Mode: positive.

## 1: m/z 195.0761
<87.044, 11> = C4H7O2+
<109.076, 8> = C6H9N2+ (C3H2O3 lost)
<125.071, 100> = C6H9N2O+ (C3H2O2 lost)
<136.047, 5>
<153.066, 21> = C7H9N2O2+ (C2H2O lost)
<195.076, 60> = C9H11N2O3+ (precursor)
Identity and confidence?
Ion formula C9H11N2O3+; adduct and structure open. (p = 0.98). Retention 0.8 min.

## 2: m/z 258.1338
<81.034, 6> = C5H5O+
<84.045, 4> = C4H6NO+
<86.097, 17> = C5H12N+
<96.044, 5> = C5H6NO+
<97.029, 34> = C5H5O2+
<104.107, 20> = C5H14NO+
<112.039, 27> = C5H6NO2+
<126.055, 5> = C6H8NO2+
<138.055, 6> = C7H8NO2+
<140.107, 3> = C8H14NO+
<143.058, 29>
<156.066, 6> = C7H10NO3+
<164.107, 16> = C10H14NO+ (C2H6O4 lost)
<166.123, 3> = C10H16NO+ (C2H4O4 lost)
<168.102, 7> = C9H14NO2+ (C3H6O3 lost)
<182.118, 6> = C10H16NO2+ (C2H4O3 lost)
<194.118, 8> = C11H16NO2+ (CH2O2 + H2O lost)
<210.113, 14> = C11H16NO3+ (CH4O2 lost)
<212.037, 8>
<212.128, 62> = C11H18NO3+ (CH2O2 lost)
<240.124, 6> = C12H18NO4+ (H2O lost)
<258.134, 100> = C12H20NO5+ (precursor)
What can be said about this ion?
Ion formula C12H20NO5+; adduct and structure open. (p = 0.99). Retention 0.8 min.

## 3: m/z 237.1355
<82.053, 3>
<83.060, 1>
<110.071, 42> = C5H8N3+
<138.066, 3> = C6H8N3O+ (C5H9NO lost)
<146.060, 17> = C9H8NO+ (C2H9N3O lost)
<164.118, 18> = C9H14N3+ (C2H3NO2 lost)
<166.061, 21> = C7H8N3O2+ (C4H9N lost)
<192.113, 2> = C10H14N3O+ (CH3NO lost)
<209.140, 16> = C10H17N4O+ (CO lost)
<220.108, 7> = C11H14N3O2+ (NH3 lost)
<237.135, 100> = C11H17N4O2+ (precursor)
What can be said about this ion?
Ion formula C11H17N4O2+; adduct and structure open. Likely class: Carboxylic acids and derivatives. (p = 1.00). Retention 0.8 min.

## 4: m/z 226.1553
<84.081, 7> = C5H10N+
<85.029, 12> = C4H5O2+
<86.060, 4>
<97.029, 3>
<125.071, 15> = C6H9N2O+
<127.039, 7>
<145.050, 11>
<163.060, 15>
<181.134, 6> = C10H17N2O+ (CH3NO lost)
<194.043, 5>
<209.129, 100> = C11H17N2O2+ (NH3 lost)
<226.155, 60> = C11H20N3O2+ (precursor)
What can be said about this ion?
Ion formula probably C11H20N3O2+. Likely class: Carboxylic acids and derivatives. (p = 0.81). Retention 0.9 min.
Candidates for C11H19N3O2 [M+H]+, with the chance of each: 24% NCCCCC1NC(=O)C2CCCN2C1=O | 76% other

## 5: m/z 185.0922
<84.960, 8>
<98.060, 4> = C5H8NO+ (C3H5NO2 lost)
<102.970, 2>
<107.060, 1>
<114.956, 3>
<115.964, 2>
<116.972, 2>
<121.076, 1> = C7H9N2+ (CH2O2 + H2O lost)
<125.071, 8> = C6H9N2O+ (C2H4O2 lost)
<132.967, 2>
<137.071, 7> = C7H9N2O+ (CH4O2 lost)
<139.087, 11> = C7H11N2O+ (CH2O2 lost)
<143.997, 2>
<149.071, 4> = C8H9N2O+ (2 H2O lost)
<157.097, 34> = C7H13N2O2+ (CO lost)
<167.082, 12> = C8H11N2O2+ (H2O lost)
<185.092, 100> = C8H13N2O3+ (precursor)
Annotation?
Ion formula C8H13N2O3+; adduct and structure open. (p = 0.99). Retention 0.9 min.

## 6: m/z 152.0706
<106.065, 4> = C7H8N+ (CH2O2 lost)
<108.044, 18> = C6H6NO+ (C2H4O lost)
<109.052, 9> = C6H7NO+•
<121.065, 8>
<122.060, 6> = C7H8NO+ (CH2O lost)
<124.076, 4> = C7H10NO+ (CO lost)
<134.060, 86> = C8H8NO+ (H2O lost)
<152.071, 100> = C8H10NO2+ (precursor)
Best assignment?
Ion C8H10NO2+, likely [M+H]+ of C8H9NO2; structure open. (p = 0.85). Retention 1.1 min.
Candidates for C8H9NO2 [M+H]+, with the chance of each: 9% 2-(4-hydroxyanilino)acetaldehyde, O=CCNc1ccc(O)cc1 | 5% 2-(2-hydroxyanilino)acetaldehyde, O=CCNc1ccccc1O | 86% other

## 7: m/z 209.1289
<87.044, 89> = C4H7O2+
<123.092, 89> = C7H11N2+ (C4H6O2 lost)
<125.071, 5> = C6H9N2O+ (C5H8O lost)
<209.129, 100> = C11H17N2O2+ (precursor)
What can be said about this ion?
Ion formula C11H17N2O2+; adduct and structure open. (p = 0.96). Retention 1.2 min.

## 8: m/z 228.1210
<127.087, 5>
<183.150, 5>
<196.095, 100> = C8H15NNaO3+ (CH4O lost)
<210.112, 5>
<211.145, 25>
<228.123, 13> = C9H19NNaO4+ (precursor)
Which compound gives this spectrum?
Ion C9H19NNaO4+, likely [M+Na]+ of C9H19NO4; structure open. Likely class: Carboxylic acids and derivatives. Another ion of the same compound would help confirm this. (p = 0.92). Retention 1.3 min.

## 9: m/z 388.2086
<125.071, 7> = C6H9N2O+
<179.118, 92> = C10H15N2O+
<187.219, 3>
<203.053, 18>
<207.113, 83> = C11H15N2O2+
<209.128, 53> = C11H17N2O2+
<226.154, 14> = C11H20N3O2+
<294.894, 3>
<304.165, 100> = C16H22N3O3+ (CH8O4 lost)
<316.164, 4>
<320.890, 4>
<334.178, 23>
<334.212, 3>
<352.187, 28> = C17H26N3O5+ (2 H2O lost)
<370.198, 36> = C17H28N3O6+ (H2O lost)
<388.210, 49> = C17H30N3O7+ (precursor)
Identity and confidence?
Ion C17H30N3O7+, likely [M+H]+ of C17H29N3O7; structure open. Likely class: Carboxylic acids and derivatives. (p = 0.83). Retention 1.3 min.
Candidates for C17H29N3O7 [M+H]+, with the chance of each: 20% O=C(CNCCCCC1NC(=O)C2CCCN2C1=O)C(O)C(O)C(O)CO (in silico) | 80% other

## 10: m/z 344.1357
<85.028, 20> = C4H5O2+
<97.028, 14> = C5H5O2+
<99.044, 4>
<102.083, 3>
<107.049, 6> = C7H7O+
<119.049, 16> = C8H7O+
<121.065, 5> = C8H9O+
<123.044, 33> = C7H7O2+
<127.039, 7> = C6H7O3+
<136.076, 58> = C8H10NO+
<143.058, 5>
<147.044, 25> = C9H7O2+
<148.076, 9> = C9H10NO+
<160.076, 8> = C10H10NO+
<165.055, 100> = C9H9O3+
<178.086, 39> = C10H12NO2+
<182.081, 90> = C9H12NO3+
<224.092, 47> = C11H14NO4+
<262.106, 4> = C14H16NO4+ (CH6O4 lost)
<280.118, 34> = C14H18NO5+ (CH2O2 + H2O lost)
<308.113, 54> = C15H18NO6+ (2 H2O lost)
<326.124, 32> = C15H20NO7+ (H2O lost)
<338.724, 4>
<344.138, 29>
Best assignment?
Ion C15H22NO8+, likely [M+H]+ of C15H21NO8; structure open. Likely class: Carboxylic acids and derivatives. (p = 0.99). Retention 1.3 min.
Candidates for C15H21NO8 [M+H]+, with the chance of each: 10% O=C(O)C(Cc1ccc(O)cc1)NC1OC(CO)C(O)C(O)C1O | 8% N-Fructosyl tyrosine, O=C(O)C(Cc1ccc(O)cc1)NCC1(O)OC(CO)C(O)C1O | 8% N-(1-deoxy-fructopyranos-1-yl)-tyrosine betaine, O=C(O)C(Cc1ccc(O)cc1)NCC1(O)OCC(O)C(O)C1O | 5% O=C(O)C(Cc1ccc(O)cc1)NC1(CO)OC(CO)C(O)C1O | 3% O=CC(NC(Cc1ccc(O)cc1)C(=O)O)C(O)C(O)C(O)CO (in silico) | 66% other

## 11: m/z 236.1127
<88.039, 12>
<97.029, 11> = C5H5O2+
<111.044, 8> = C6H7O2+
<140.107, 6>
<141.055, 4>
<142.123, 4>
<144.102, 17>
<158.118, 25> = C8H16NO2+ (CH2O4 lost)
<159.065, 100> = C7H11O4+ (C2H7NO2 lost)
<171.065, 4>
<172.134, 5>
<178.087, 6>
<204.123, 14>
<218.094, 8>
<218.139, 8>
Best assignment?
Ion formula C9H18NO6+; adduct and structure open. Likely class: Carboxylic acids and derivatives. (p = 0.98). Retention 1.3 min.

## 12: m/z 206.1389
<86.060, 8> = C4H8NO+
<86.097, 19> = C5H12N+
<100.112, 4>
<110.096, 5> = C7H12N+ (C2H8O4 lost)
<128.107, 100> = C7H14NO+ (C2H6O3 lost)
<132.066, 24> = C5H10NO3+ (C4H10O lost)
<142.123, 74> = C8H16NO+ (CH2O2 + H2O lost)
<146.118, 3>
<160.133, 22> = C8H18NO2+ (CH2O2 lost)
<174.113, 34> = C8H16NO3+ (CH4O lost)
<188.128, 47> = C9H18NO3+ (H2O lost)
Identity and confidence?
Ion C9H20NO4+, likely [M+H]+ of C9H19NO4; structure open. Likely class: Carboxylic acids and derivatives. (p = 0.99). Retention 1.4 min.
Candidates for C9H19NO4 [M+H]+, with the chance of each: 24% CC(C)CC(NC(C)C(O)O)C(=O)O | 76% other

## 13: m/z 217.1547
<83.061, 4> = C4H7N2+
<84.045, 17> = C4H6NO+
<88.076, 3> = C4H10NO+
<106.856, 3>
<116.070, 6> = C5H10NO2+
<118.086, 75> = C5H12NO2+ (C5H9NO lost)
<129.066, 7> = C5H9N2O2+ (C5H12O lost)
<130.050, 56> = C5H8NO3+ (C5H13N lost)
<147.077, 6> = C5H11N2O3+ (C5H10 lost)
<171.149, 45> = C9H19N2O+ (CH2O2 lost)
<217.155, 100> = C10H21N2O3+ (precursor)
Annotation?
Ion C10H21N2O3+, likely [M+H]+ of C10H20N2O3; structure open. Likely class: Carboxylic acids and derivatives. (p = 0.94). Retention 1.4 min.

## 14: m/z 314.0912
<97.029, 48> = C5H5O2+
<136.062, 100> = C5H6N5+ protonated adenine
<143.016, 4> = C6H7O2S+
<164.057, 5> = C6H6N5O+
<178.072, 4> = C7H8N5O+
<296.081, 5>
<314.091, 13> = C11H16N5O4S+ (precursor)
Which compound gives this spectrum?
[M+H]+, C11H15N5O4S, CS(=O)CC1OC(n2cnc3c(N)ncnc32)C(O)C1O, 5'-Deoxy-5'-(methylsulfinyl)adenosine [level 2]. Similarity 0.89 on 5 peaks. Retention 1.4 min.

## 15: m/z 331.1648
<103.055, 3>
<120.081, 100> = C8H10N+
<131.049, 4>
<149.060, 4>
<166.087, 80> = C9H12NO2+
What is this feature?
Ion formula C18H23N2O4+; adduct and structure open. Likely class: Carboxylic acids and derivatives. (p = 1.00). Retention 1.5 min.

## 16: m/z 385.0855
<81.034, 6> = C5H5O+
<84.893, 4>
<90.948, 8>
<91.054, 8> = C7H7+
<120.081, 70> = C8H10N+
<121.084, 4>
<165.000, 4>
<166.086, 4> = C9H12NO2+
<176.016, 100> = C9H6NOS+
<192.009, 26>
<220.005, 15> = C10H6NO3S+
<222.022, 35> = C10H8NO3S+
<232.029, 4>
<238.016, 90> = C10H8NO4S+
<321.068, 8> = C18H13N2O2S+ (CH2O2 + H2O lost)
<323.084, 4> = C18H15N2O2S+ (CH2O3 lost)
<339.079, 44> = C18H15N2O3S+ (CH2O2 lost)
<349.066, 7>
<367.075, 47> = C19H15N2O4S+ (H2O lost)
<385.084, 77> = C19H17N2O5S+ (precursor)
Which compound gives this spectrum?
C19H17N2O5S+ fits the precursor and fragments; [M+H]+ of C19H16N2O5S. Structure not assigned. Retention 1.5 min.

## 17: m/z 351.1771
<86.097, 44> = C5H12N+
<96.044, 7> = C5H6NO+
<127.039, 4>
<154.050, 18> = C7H8NO3+
<164.107, 30> = C10H14NO+
<168.102, 4>
<189.123, 20> = C8H17N2O3+
<194.118, 5> = C11H16NO2+
<202.071, 8> = C8H12NO5+
<212.128, 10> = C11H18NO3+
<220.082, 4> = C8H14NO6+
<230.139, 18> = C11H20NO4+
<267.134, 100> = C13H19N2O4+ (CH8O4 lost)
<279.134, 4> = C14H19N2O4+ (H8O4 lost)
<297.144, 32> = C14H21N2O5+ (3 H2O lost)
<315.155, 41> = C14H23N2O6+ (2 H2O lost)
<333.166, 20> = C14H25N2O7+ (H2O lost)
Annotation?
Ion C14H27N2O8+, likely [M+H]+ of C14H26N2O8; structure open. Likely class: Carboxylic acids and derivatives. (p = 1.00). Retention 1.5 min.
Candidates for C14H26N2O8 [M+H]+, with the chance of each: 10% CC(C)CC(NCC(=O)C(O)C(O)C(O)CO)C(=O)NCC(=O)O (in silico) | 3% CC(C)CC(NC(C=O)C(O)C(O)C(O)CO)C(=O)NCC(=O)O (in silico) | 87% other

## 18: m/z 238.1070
<91.054, 4>
<119.073, 4>
<120.081, 12> = C8H10N+
<132.081, 5> = C9H10N+
<144.081, 15> = C10H10N+ (C2H6O4 lost)
<156.081, 9> = C11H10N+ (CH6O4 lost)
<162.091, 7> = C10H12NO+ (C2H4O3 lost)
<174.091, 11> = C11H12NO+ (CH2O2 + H2O lost)
<192.102, 100> = C11H14NO2+ (CH2O2 lost)
<208.097, 4> = C11H14NO3+ (CH2O lost)
<220.097, 7> = C12H14NO3+ (H2O lost)
<238.107, 19> = C12H16NO4+ (precursor)
Best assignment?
Ion C12H16NO4+, likely [M+H]+ of C12H15NO4; structure open. (p = 0.92). Retention 1.6 min.
Candidates for C12H15NO4 [M+H]+, with the chance of each: 12% O=CC(CO)NC(Cc1ccccc1)C(=O)O (in silico) | 88% other

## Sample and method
MS platform: Q-Exactive
Preparation in this study: Extracts from PDA agar plates; untargeted LC-MS/MS on a Q-Exactive.
Run type: medium control
Medium: PDA agar
Project: Fusarium - Serratia Interaction
Keywords: Fusarium, Serratia, Microbial Interaction, Non-targted Metabolomics
